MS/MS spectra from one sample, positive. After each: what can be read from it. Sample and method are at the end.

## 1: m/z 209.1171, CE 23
High: 135.0804 [C9H11O+ (C3H6O2 lost)]	209.1172 [C12H17O3+ (precursor)]. Mid: 95.0855 [C7H11+ (C5H6O3 lost)]	109.1012 [C8H13+ (C4H4O3 lost)]	125.0960 [C8H13O+ (C4H4O2 lost)]	131.0492 [C9H7O+ (C3H10O2 lost)]	135.1169 [C10H15+ (C2H2O3 lost)]	153.1270 [C10H17O+ (C2O2 lost)]	191.1790. Low: 50.0133	111.0805 [C7H11O+ (C5H6O2 lost)]	121.1010 [C9H13+ (C3H4O3 lost)]	139.1113 [C9H15O+ (C3H2O2 lost)]	167.1424.
-> The ion is C12H17O3+. tR 2.8 min.

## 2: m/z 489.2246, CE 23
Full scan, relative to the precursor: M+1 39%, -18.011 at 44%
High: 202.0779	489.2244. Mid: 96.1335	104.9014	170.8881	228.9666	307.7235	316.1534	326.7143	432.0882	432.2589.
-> Not annotated. tR 3.1 min.

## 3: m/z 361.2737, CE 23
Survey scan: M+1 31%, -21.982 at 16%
High: 361.2732 [C23H37O3+ (precursor)]. Mid: 67.0542 [C5H7+]	81.0700 [C6H9+]	91.0543 [C7H7+]	93.0700 [C7H9+]	95.0854 [C7H11+]	107.0853 [C8H11+]	109.1016 [C8H13+]	117.0701 [C9H9+]	119.0856 [C9H11+]	121.1016 [C9H13+]	129.0547 [C6H9O3+]	137.1323 [C10H17+]	147.1169 [C11H15+]	175.1477 [C13H19+ (C10H18O3 lost)]	203.1799 [C15H23+ (C8H14O3 lost)]	228.9682	269.2261 [C20H29+ (C3H8O3 lost)].
-> The ion is C23H37O3+. tR 4.0 min.

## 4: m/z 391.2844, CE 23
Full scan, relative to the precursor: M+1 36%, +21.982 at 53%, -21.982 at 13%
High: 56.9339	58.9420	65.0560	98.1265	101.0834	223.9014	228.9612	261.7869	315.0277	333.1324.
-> No confident match or formula. tR 3.4 min.

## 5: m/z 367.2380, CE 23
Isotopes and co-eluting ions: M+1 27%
High: 176.1434 [C12H18N+ (*C(CC)(Cc1ccccc1)N(C)C)]	190.0863 [C11H12NO2+ (*C(=O)c1ccc(N2CCOCC2)cc1)]	294.1851 [C20H24NO+ (C3H7NO lost)]	322.1803 [C21H24NO2+ (C2H7N lost)]	367.2380 [C23H31N2O2+ (precursor)]. Mid: 202.0778. Low: 203.0818	228.9718.
-> Neutral formula C23H30N2O2 ([M+H]+); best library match 2-Benzyl-2-dimethylamino-1-(4-morpholinophenyl)-1-butanone, SMILES CCC(Cc1ccccc1)(C(=O)c1ccc(N2CCOCC2)cc1)N(C)C. A positional isomer or stereoisomer could give the same spectrum. tR 2.6 min.

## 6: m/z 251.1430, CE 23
High: 131.0855 [C10H11+ (C8H8O lost)]	135.0804 [C9H11O+ (C9H8 lost)]	251.1432 [C18H19O+ (precursor)]. Mid: 57.0871	57.9541	105.0698 [C8H9+ (C10H10O lost)]	145.9086	177.1279	201.1492	233.1325 [C18H17+ (H2O lost)].
-> The ion is C18H19O+. tR 3.0 min.

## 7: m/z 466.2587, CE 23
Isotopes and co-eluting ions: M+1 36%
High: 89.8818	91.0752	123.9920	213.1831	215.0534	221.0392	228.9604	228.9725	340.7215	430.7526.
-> Unknown. tR 3.9 min.

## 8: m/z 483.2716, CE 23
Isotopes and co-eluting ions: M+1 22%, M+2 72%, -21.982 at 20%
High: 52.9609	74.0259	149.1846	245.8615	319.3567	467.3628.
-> No annotation. tR 4.4 min.

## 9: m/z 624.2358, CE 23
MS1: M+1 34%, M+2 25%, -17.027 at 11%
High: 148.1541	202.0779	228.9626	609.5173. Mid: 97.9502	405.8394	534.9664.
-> No annotation. tR 3.9 min.

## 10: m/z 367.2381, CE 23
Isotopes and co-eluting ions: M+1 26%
High: 176.1435 [C12H18N+ (*C(CC)(Cc1ccccc1)N(C)C)]	190.0865 [C11H12NO2+ (*C(=O)c1ccc(N2CCOCC2)cc1)]	294.1850 [C20H24NO+ (C3H7NO lost)]	367.2386 [C23H31N2O2+ (precursor)]. Mid: 65.0429	199.0981 [C13H13NO+•]	257.2294	317.7348	322.1805 [C21H24NO2+ (C2H7N lost)].
-> C23H30N2O2, seen as [M+H]+; assigned to 2-Benzyl-2-dimethylamino-1-(4-morpholinophenyl)-1-butanone, CCC(Cc1ccccc1)(C(=O)c1ccc(N2CCOCC2)cc1)N(C)C. Likely class: Oxazinanes. tR 2.8 min.
Ranked candidates for C23H30N2O2 [M+H]+: 2-Benzyl-2-dimethylamino-1-(4-morpholinophenyl)-1-butanone, CCC(Cc1ccccc1)(C(=O)c1ccc(N2CCOCC2)cc1)N(C)C 92%; something else 8%

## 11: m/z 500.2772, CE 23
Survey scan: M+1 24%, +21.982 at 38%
High: 70.0028	112.8592	123.9940	220.8792	241.1996	267.9846	300.2254	359.2568 [C23H35O3+ (C2H8NO4P lost)]	405.9814.
-> Level 3: LPE 20:5 | C25H42NO7P | [M+H]+. Double-bond position and branching are not determined. tR 3.4 min.

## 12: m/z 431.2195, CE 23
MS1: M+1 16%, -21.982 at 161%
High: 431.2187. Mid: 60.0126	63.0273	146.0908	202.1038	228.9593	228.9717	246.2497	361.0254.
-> Unknown. tR 2.7 min.

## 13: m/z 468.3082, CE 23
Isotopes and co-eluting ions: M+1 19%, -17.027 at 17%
High: 104.1071 [C5H14NO+]	184.0734 [C5H15NO4P+]	468.3078 [C22H47NO7P+ (precursor)]. Mid: 68.0619	228.9596	228.9724	231.0032	251.1391	368.8823	381.4675	409.0473.
-> Fragments are those of a lysophosphatidylcholine. Mass fits LPC 14:0, C22H46NO7P, as [M+H]+. tR 3.7 min.

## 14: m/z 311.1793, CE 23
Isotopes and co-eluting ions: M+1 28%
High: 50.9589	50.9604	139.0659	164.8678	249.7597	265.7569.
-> No annotation. tR 4.1 min.

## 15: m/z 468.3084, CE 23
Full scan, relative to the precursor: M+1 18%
High: 184.0733 [C5H15NO4P+]	468.3077 [C22H47NO7P+ (precursor)]. Mid: 72.0764	104.1070 [C5H14NO+]	160.8285	192.0185	263.2242.
-> [M+H]+ of LPC 14:0, C22H46NO7P (rule-based lipid annotation). tR 3.3 min.

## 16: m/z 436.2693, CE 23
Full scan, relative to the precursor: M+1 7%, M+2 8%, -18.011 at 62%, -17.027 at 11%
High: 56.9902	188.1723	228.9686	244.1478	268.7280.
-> Not annotated. tR 4.0 min.

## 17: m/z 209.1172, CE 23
High: 135.0804 [C9H11O+ (C3H6O2 lost)]	209.1172 [C12H17O3+ (precursor)]. Mid: 153.1275 [C10H17O+ (C2O2 lost)]. Low: 91.9847	95.0856 [C7H11+ (C5H6O3 lost)]	111.0801 [C7H11O+ (C5H6O2 lost)]	125.0958 [C8H13O+ (C4H4O2 lost)]	131.0492 [C9H7O+ (C3H10O2 lost)]	135.1171 [C10H15+ (C2H2O3 lost)]	151.1486	202.0657.
-> The ion is C12H17O3+. tR 2.9 min.

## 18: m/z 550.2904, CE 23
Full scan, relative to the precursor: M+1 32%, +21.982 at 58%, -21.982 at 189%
High: 164.0084 [C2H8NNaO4P+]	507.2480 [C25H41NaO7P+ (C2H5N lost)]	550.2916 [C27H46NNaO7P+ (precursor)]. Mid: 120.9665	145.9976 [C2H6NNaO3P+]	184.0730	387.2894 [C25H39O3+ (C2H7NNaO4P lost)]	409.2729 [C23H40NO3P+•]. Low: 73.0123	82.9444	464.3967	518.2858	524.9117.
-> The ion is C27H46NNaO7P+. Likely class: Glycerophospholipids. tR 4.3 min.

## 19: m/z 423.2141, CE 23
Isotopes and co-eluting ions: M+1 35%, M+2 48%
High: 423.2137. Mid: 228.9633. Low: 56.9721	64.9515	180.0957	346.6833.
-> No annotation. tR 3.8 min.

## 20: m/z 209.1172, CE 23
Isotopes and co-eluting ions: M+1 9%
High: 135.0804 [C9H11O+ (C3H6O2 lost)]	209.1172 [C12H17O3+ (precursor)].
-> The ion is C12H17O3+. tR 4.1 min.
Ranked candidates for C12H16O3 [M+H]+: ethyl 2-(4-methoxyphenyl)propanoate, CCOC(=O)C(C)c1ccc(OC)cc1 10%; something else 90%

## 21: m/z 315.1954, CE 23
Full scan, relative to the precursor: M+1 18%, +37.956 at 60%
High: 315.1948 [C20H27O3+ (precursor)]. Mid: 187.1117 [C13H15O+ (C7H12O2 lost)]	228.9653. Low: 208.1269	233.9482.
-> The ion is C20H27O3+. tR 3.1 min.
Ranked candidates for C20H26O3 [M+H]+: CC(C)c1ccc2c(c1)C(=O)CC1C(C)(C(=O)O)CCCC21C 24%; CCC1(CC=C2CCCc3cc(OC)ccc32)C(=O)CCC1O 4%; something else 72%

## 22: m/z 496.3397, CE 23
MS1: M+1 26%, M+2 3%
High: 184.0733 [C5H15NO4P+]. Mid: 496.3402 [C24H51NO7P+ (precursor)]. Low: 478.3300 [C24H49NO6P+ (H2O lost)].
-> The ion is C24H51NO7P+. Likely class: Glycerophospholipids. tR 4.3 min.

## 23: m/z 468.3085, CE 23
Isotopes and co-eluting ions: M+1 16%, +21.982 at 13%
High: 184.0736 [C5H15NO4P+]	202.0779. Mid: 57.9922 [CNO2+]	79.9527	95.9477	160.0220	226.9843	292.0481	299.7192	437.8641	468.3066 [C22H47NO7P+ (precursor)].
-> The ion is C22H47NO7P+. Likely class: Glycerophospholipids. tR 3.1 min.

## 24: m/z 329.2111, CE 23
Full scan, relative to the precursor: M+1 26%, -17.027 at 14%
High: 187.1117 [C13H15O+ (C8H14O2 lost)]	269.1898 [C19H25O+ (C2H4O2 lost)]	329.2109 [C21H29O3+ (precursor)]. Low: 60.9300	228.9683.
-> Likely formula C21H28O3 ([M+H]+, ion C21H29O3+). Likely class: Prenol lipids. tR 4.2 min.
Ranked candidates for C21H28O3 [M+H]+: methyl 7-oxodehydroabietate, COC(=O)C1(C)CCCC2(C)c3ccc(C(C)C)cc3C(=O)CC12 36%; COC(=O)C1(C)CCCC2(C)c3cc(O)c(C(C)C)cc3C=CC12 13%; C=C(C)c1cc(O)cc2c1CCC1C(C)(C(=O)OC)CCCC21C 6%; something else 45%

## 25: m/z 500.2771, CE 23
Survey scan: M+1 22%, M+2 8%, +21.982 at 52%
High: 106.8750	107.0769	110.9399	212.0403	233.8228	359.2584 [C23H35O3+ (C2H8NO4P lost)]	434.7005.
-> LPE 20:5, C25H42NO7P, [M+H]+; lysophosphatidylethanolamine by its class-specific fragments. tR 3.6 min.

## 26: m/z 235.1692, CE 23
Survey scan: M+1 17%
High: 235.1692 [C15H23O2+ (precursor)]. Low: 58.8994	92.1208	135.0804 [C9H11O+ (C6H12O lost)]	179.1066 [C11H15O2+ (C4H8 lost)].
-> The ion is C15H23O2+. tR 4.1 min.

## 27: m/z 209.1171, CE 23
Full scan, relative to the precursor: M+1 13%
High: 135.0804 [C9H11O+ (C3H6O2 lost)]	209.1171 [C12H17O3+ (precursor)]. Mid: 149.0234. Low: 55.0384	111.1331	137.9786	153.1271	167.0336.
-> The ion is C12H17O3+. tR 3.3 min.

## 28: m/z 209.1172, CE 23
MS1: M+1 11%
High: 135.0804 [C9H11O+ (C3H6O2 lost)]	209.1172 [C12H17O3+ (precursor)].
-> The ion is C12H17O3+. tR 4.4 min.

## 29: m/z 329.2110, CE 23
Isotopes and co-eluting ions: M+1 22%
High: 187.1118 [C13H15O+ (C8H14O2 lost)]	269.1899 [C19H25O+ (C2H4O2 lost)]	329.2111 [C21H29O3+ (precursor)]. Mid: 228.9634. Low: 202.8591	290.1908	320.2842.
-> Likely formula C21H28O3 ([M+H]+, ion C21H29O3+). Likely class: Prenol lipids. tR 3.8 min.
Ranked candidates for C21H28O3 [M+H]+: methyl 7-oxodehydroabietate, COC(=O)C1(C)CCCC2(C)c3ccc(C(C)C)cc3C(=O)CC12 36%; COC(=O)C1(C)CCCC2(C)c3cc(O)c(C(C)C)cc3C=CC12 13%; C=C(C)c1cc(O)cc2c1CCC1C(C)(C(=O)OC)CCCC21C 6%; something else 45%

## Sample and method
Organism or sample type: Homo sapiens
Acquired on: Thermo Orbitrap Exploris 240
Material: cultured fibroblast cells
Time: 48 hours post infection
Strain: HFF-hTERT fibroblasts
Treatment: mock infection
Run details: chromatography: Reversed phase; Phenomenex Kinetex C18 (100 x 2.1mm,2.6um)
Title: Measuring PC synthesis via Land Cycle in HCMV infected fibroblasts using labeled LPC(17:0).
